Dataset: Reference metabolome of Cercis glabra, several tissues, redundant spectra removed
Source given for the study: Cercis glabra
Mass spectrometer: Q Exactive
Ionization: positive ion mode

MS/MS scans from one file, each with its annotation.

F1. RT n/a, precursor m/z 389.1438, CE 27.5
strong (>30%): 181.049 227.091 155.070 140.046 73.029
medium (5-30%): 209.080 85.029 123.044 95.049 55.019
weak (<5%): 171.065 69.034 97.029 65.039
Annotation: Likely formula C17H24O10 ([M+H]+, ion C17H25O10+).
Chance of each structure for C17H24O10 [M+H]+: COc1cc(C(=O)CCOC2OC(CO)C(O)C(O)C2O)cc(OC)c1O (0.43) | not listed (0.57)
Peak formulas, by exact mass: 55.019 = C3H3O+ | 73.029 = C3H5O2+ | 85.029 = C4H5O2+ | 95.049 = C6H7O+ | 123.044 = C7H7O2+ | 140.046 = C7H8O3+• | 155.070 = C8H11O3+ | 171.065 = C8H11O4+ | 181.049 = C9H9O4+ | 209.080 = C11H13O4+ (loss of C6H12O6) | 227.091 = C11H15O5+ (loss of C6H10O5)

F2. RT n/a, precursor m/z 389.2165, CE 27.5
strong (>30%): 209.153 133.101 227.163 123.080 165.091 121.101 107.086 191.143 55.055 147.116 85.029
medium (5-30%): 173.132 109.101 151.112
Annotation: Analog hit: 2-Cyclohexen-1-one, 3-[3-(beta-D-glucopyranosyloxy)butyl]-2,4,4-trimethyl- | CC(CC=C1C(C)C(=O)CCC1(C)C)OC1OC(CO)C(O)C(O)C1O | [M+H]+ | delta +15.9949 | +O. 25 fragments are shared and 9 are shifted. So [M+H]+ of C19H32O8. The formula is firmer than the structure.
Peak formulas, by exact mass: 55.055 = C4H7+ | 85.029 = C4H5O2+ | 107.086 = C8H11+ | 109.101 = C8H13+ | 121.101 = C9H13+ | 123.080 = C8H11O+ | 133.101 = C10H13+ | 147.116 = C11H15+ | 151.112 = C10H15O+ | 191.143 = C13H19O+ (loss of C6H14O7) | 209.153 = C13H21O2+ (loss of C6H12O6) | 227.163 = C13H23O3+ (loss of C6H10O5)

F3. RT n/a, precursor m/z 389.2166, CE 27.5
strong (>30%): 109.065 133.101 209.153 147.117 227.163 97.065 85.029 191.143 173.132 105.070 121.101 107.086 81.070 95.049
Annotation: Likely formula C19H32O8 ([M+H]+, ion C19H33O8+).
Peak formulas, by exact mass: 81.070 = C6H9+ | 85.029 = C4H5O2+ | 95.049 = C6H7O+ | 97.065 = C6H9O+ | 105.070 = C8H9+ | 107.086 = C8H11+ | 109.065 = C7H9O+ | 121.101 = C9H13+ | 133.101 = C10H13+ | 147.117 = C11H15+ | 173.132 = C13H17+ | 191.143 = C13H19O+ (loss of C6H14O7) | 209.153 = C13H21O2+ (loss of C6H12O6) | 227.163 = C13H23O3+ (loss of C6H10O5)

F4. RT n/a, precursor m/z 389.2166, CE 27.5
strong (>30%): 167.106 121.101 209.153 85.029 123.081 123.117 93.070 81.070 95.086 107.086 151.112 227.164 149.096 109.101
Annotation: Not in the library, but it fragments like Megastigm-5-en-4-one 9-glucoside (CC1=C(CCC(C)OC2OC(CO)C(O)C(O)C2O)C(C)(C)CCC1=O) offset by +15.9949 = +O. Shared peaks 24, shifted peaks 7. Ion C19H33O8+, neutral C19H32O8. Treat the relationship as a lead only.
Peak formulas, by exact mass: 81.070 = C6H9+ | 85.029 = C4H5O2+ | 93.070 = C7H9+ | 95.086 = C7H11+ | 107.086 = C8H11+ | 109.101 = C8H13+ | 121.101 = C9H13+ | 123.081 = C8H11O+ | 123.117 = C9H15+ | 149.096 = C10H13O+ | 151.112 = C10H15O+ | 167.106 = C10H15O2+

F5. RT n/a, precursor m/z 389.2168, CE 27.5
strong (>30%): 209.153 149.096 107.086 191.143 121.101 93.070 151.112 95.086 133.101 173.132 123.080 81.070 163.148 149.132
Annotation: Likely formula C19H32O8 ([M+H]+, ion C19H33O8+).
Peak formulas, by exact mass: 81.070 = C6H9+ | 93.070 = C7H9+ | 95.086 = C7H11+ | 107.086 = C8H11+ | 121.101 = C9H13+ | 123.080 = C8H11O+ | 133.101 = C10H13+ | 149.096 = C10H13O+ | 149.132 = C11H17+ | 151.112 = C10H15O+ | 163.148 = C12H19+ | 173.132 = C13H17+ | 191.143 = C13H19O+ (loss of C6H14O7) | 209.153 = C13H21O2+ (loss of C6H12O6)

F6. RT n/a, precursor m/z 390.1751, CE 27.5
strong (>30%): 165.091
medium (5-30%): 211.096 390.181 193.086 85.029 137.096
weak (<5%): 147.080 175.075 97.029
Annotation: Likely formula C17H24O9 ([M+NH4]+, ion C17H28NO9+). Class: Organooxygen compounds.
Peak formulas, by exact mass: 85.029 = C4H5O2+ | 137.096 = C9H13O+ | 147.080 = C10H11O+ | 165.091 = C10H13O2+ | 193.086 = C11H13O3+ (loss of C6H15NO6) | 211.096 = C11H15O4+ (loss of C6H13NO5) | 390.181 = C17H28NO9+ precursor

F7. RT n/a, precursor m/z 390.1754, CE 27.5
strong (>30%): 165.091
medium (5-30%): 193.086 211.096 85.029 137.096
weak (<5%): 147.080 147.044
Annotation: Likely formula C17H24O9 ([M+NH4]+, ion C17H28NO9+). Class: Organooxygen compounds.
Peak formulas, by exact mass: 85.029 = C4H5O2+ | 137.096 = C9H13O+ | 147.080 = C10H11O+ | 165.091 = C10H13O2+ | 193.086 = C11H13O3+ (loss of C6H15NO6) | 211.096 = C11H15O4+ (loss of C6H13NO5)

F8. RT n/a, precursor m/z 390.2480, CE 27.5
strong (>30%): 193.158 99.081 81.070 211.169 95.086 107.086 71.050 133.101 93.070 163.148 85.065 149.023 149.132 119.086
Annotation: Likely formula C19H32O7 ([M+NH4]+, ion C19H36NO7+).
Peak formulas, by exact mass: 71.050 = C4H7O+ | 81.070 = C6H9+ | 85.065 = C5H9O+ | 93.070 = C7H9+ | 95.086 = C7H11+ | 99.081 = C6H11O+ | 107.086 = C8H11+ | 119.086 = C9H11+ | 133.101 = C10H13+ | 149.023 = C8H5O3+ | 149.132 = C11H17+ | 163.148 = C12H19+ | 193.158 = C13H21O+ (loss of C6H15NO6) | 211.169 = C13H23O2+ (loss of C6H13NO5)

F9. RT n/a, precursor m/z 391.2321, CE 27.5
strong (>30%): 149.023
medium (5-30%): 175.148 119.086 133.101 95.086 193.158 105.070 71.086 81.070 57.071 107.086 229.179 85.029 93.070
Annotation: Likely formula C19H34O8 ([M+H]+, ion C19H35O8+).
Peak formulas, by exact mass: 57.071 = C4H9+ | 71.086 = C5H11+ | 81.070 = C6H9+ | 85.029 = C4H5O2+ | 93.070 = C7H9+ | 95.086 = C7H11+ | 105.070 = C8H9+ | 107.086 = C8H11+ | 119.086 = C9H11+ | 133.101 = C10H13+ | 149.023 = C8H5O3+ | 175.148 = C13H19+ | 193.158 = C13H21O+ (loss of C6H14O7) | 229.179 = C13H25O3+ (loss of C6H10O5)

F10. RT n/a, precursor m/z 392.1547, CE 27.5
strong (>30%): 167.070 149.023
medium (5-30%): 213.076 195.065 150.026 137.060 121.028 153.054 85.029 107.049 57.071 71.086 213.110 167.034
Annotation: Likely formula C16H22O10 ([M+NH4]+, ion C16H26NO10+). Class: Organooxygen compounds.
Peak formulas, by exact mass: 57.071 = C4H9+ | 71.086 = C5H11+ | 85.029 = C4H5O2+ | 107.049 = C7H7O+ | 121.028 = C7H5O2+ | 137.060 = C8H9O2+ | 149.023 = C8H5O3+ | 153.054 = C8H9O3+ | 167.034 = C8H7O4+ | 167.070 = C9H11O3+ | 195.065 = C10H11O4+ (loss of C6H15NO6) | 213.076 = C10H13O5+ (loss of C6H13NO5)

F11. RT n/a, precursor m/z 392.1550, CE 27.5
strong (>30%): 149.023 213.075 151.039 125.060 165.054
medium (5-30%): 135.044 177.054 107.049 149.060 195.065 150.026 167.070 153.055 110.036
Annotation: Likely formula C16H22O10 ([M+NH4]+, ion C16H26NO10+).
Peak formulas, by exact mass: 107.049 = C7H7O+ | 110.036 = C6H6O2+• | 125.060 = C7H9O2+ | 135.044 = C8H7O2+ | 149.023 = C8H5O3+ | 149.060 = C9H9O2+ | 151.039 = C8H7O3+ | 153.055 = C8H9O3+ | 165.054 = C9H9O3+ | 167.070 = C9H11O3+ | 177.054 = C10H9O3+ | 195.065 = C10H11O4+ (loss of C6H15NO6) | 213.075 = C10H13O5+ (loss of C6H13NO5)

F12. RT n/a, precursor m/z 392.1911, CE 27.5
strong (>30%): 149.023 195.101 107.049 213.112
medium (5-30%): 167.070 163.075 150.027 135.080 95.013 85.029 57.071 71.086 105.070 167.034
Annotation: Likely formula C17H26O9 ([M+NH4]+, ion C17H30NO9+).
Peak formulas, by exact mass: 57.071 = C4H9+ | 71.086 = C5H11+ | 85.029 = C4H5O2+ | 95.013 = C5H3O2+ | 105.070 = C8H9+ | 107.049 = C7H7O+ | 135.080 = C9H11O+ | 149.023 = C8H5O3+ | 163.075 = C10H11O2+ | 167.034 = C8H7O4+ | 167.070 = C9H11O3+ | 195.101 = C11H15O3+ (loss of C6H15NO6) | 213.112 = C11H17O4+ (loss of C6H13NO5)
